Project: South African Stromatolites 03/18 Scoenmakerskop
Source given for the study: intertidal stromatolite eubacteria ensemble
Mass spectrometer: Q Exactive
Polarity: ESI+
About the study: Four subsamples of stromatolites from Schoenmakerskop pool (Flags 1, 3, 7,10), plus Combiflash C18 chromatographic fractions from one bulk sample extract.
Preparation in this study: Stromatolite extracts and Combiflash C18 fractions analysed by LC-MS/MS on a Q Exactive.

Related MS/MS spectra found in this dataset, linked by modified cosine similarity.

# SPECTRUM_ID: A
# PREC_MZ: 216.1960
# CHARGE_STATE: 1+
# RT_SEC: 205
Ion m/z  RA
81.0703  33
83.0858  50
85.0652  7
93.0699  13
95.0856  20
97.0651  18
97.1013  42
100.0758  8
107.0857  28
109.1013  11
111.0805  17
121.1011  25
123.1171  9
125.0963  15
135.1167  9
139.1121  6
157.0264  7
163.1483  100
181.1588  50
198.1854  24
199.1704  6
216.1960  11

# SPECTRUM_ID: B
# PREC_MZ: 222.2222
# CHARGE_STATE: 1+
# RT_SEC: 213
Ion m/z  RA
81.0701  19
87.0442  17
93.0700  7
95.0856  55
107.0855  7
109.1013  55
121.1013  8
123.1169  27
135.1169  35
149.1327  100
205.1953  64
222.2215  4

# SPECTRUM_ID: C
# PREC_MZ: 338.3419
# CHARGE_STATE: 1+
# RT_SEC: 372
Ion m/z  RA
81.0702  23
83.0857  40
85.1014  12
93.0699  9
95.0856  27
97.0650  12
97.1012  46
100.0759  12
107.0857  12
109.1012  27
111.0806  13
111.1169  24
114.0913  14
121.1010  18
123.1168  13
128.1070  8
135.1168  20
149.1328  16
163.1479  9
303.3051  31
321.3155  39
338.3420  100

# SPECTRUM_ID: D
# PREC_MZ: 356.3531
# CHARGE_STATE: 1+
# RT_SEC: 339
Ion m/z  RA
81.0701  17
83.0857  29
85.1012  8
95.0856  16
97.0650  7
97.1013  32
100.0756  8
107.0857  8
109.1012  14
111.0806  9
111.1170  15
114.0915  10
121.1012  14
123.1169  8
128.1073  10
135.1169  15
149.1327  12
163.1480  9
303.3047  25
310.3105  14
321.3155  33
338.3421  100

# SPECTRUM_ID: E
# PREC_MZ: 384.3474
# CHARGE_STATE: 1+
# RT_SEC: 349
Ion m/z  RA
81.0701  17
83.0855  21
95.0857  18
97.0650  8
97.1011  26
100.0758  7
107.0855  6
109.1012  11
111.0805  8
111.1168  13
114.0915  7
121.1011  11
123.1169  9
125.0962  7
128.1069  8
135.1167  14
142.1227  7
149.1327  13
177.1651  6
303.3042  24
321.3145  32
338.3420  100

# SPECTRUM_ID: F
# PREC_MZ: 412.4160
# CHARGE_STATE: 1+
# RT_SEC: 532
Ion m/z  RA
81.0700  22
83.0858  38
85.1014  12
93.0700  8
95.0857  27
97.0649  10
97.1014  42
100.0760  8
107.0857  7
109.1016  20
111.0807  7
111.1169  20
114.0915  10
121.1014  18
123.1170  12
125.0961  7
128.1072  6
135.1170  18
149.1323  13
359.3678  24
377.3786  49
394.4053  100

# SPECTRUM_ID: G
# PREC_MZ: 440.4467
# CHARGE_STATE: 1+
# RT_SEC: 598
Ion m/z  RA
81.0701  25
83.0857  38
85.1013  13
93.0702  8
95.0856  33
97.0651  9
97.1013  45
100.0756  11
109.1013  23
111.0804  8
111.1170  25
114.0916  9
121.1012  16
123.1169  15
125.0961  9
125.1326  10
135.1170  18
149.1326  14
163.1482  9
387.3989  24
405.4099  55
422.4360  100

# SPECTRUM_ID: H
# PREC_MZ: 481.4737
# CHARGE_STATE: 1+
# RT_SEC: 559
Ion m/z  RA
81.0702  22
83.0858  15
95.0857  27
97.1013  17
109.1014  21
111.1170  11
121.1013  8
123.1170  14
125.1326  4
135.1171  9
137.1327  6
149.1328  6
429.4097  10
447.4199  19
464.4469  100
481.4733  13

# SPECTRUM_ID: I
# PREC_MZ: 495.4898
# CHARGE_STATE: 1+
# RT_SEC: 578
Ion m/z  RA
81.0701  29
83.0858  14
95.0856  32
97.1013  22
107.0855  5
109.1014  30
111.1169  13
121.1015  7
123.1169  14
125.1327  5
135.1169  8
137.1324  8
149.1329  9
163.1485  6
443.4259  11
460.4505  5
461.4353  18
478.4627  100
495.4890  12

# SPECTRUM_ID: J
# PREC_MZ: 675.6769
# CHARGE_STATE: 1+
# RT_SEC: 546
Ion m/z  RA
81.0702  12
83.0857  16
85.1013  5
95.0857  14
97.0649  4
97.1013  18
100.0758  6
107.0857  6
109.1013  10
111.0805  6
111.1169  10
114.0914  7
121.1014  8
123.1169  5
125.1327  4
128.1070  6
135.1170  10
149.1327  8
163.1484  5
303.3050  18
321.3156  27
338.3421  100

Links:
D vs C: delta m/z 18.0113, +H2O
G vs C: delta m/z 102.1049, +C6H14O
I vs C: delta m/z 157.1479, +C9H19NO
E vs C: delta m/z 46.0055, +CH2O2
F vs D: delta m/z 56.0628, +C4H8
J vs D: delta m/z 319.3237, +C22H41N
I vs H: delta m/z 14.0161, +CH2
I vs B: delta m/z 273.2676, +C16H35NO2
F vs A: delta m/z 196.2199, +C14H28

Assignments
C: C22H44NO+; most likely C22H43NO as [M+H]+. No structure assigned.
D: Ion formula C22H46NO2+; adduct and structure open. Likely class: Fatty Acyls.
G: C28H58NO2+; most likely C28H57NO2 as [M+H]+. No structure assigned. Likely class: Fatty Acyls.
I: Ion C31H63N2O2+; neutral C31H62N2O2, RDBE 2; structure open.
E: C23H46NO3+; most likely C23H45NO3 as [M+H]+. No structure assigned.
F: C26H54NO2+; most likely C26H53NO2 as [M+H]+. No structure assigned. Likely class: Fatty Acyls.
J: Peaks explained: 338.3421 C22H44NO+, 321.3156 C22H41O+, 303.3050 C22H39+, 97.1013 C7H13+, 95.0857 C7H11+, 83.0857 C6H11+. Ion formula C44H87N2O2+; adduct and structure open.
H: Formula C30H60N2O2 ([M+H]+), rings plus double bonds: 2. No structure assigned.
B: Main product ions: 205.1953 C15H25+, 149.1327 C11H17+, 109.1013 C8H13+, 95.0856 C7H11+. Ion formula C15H28N+; adduct and structure open.
A: Ion formula C12H26NO2+; adduct and structure open.
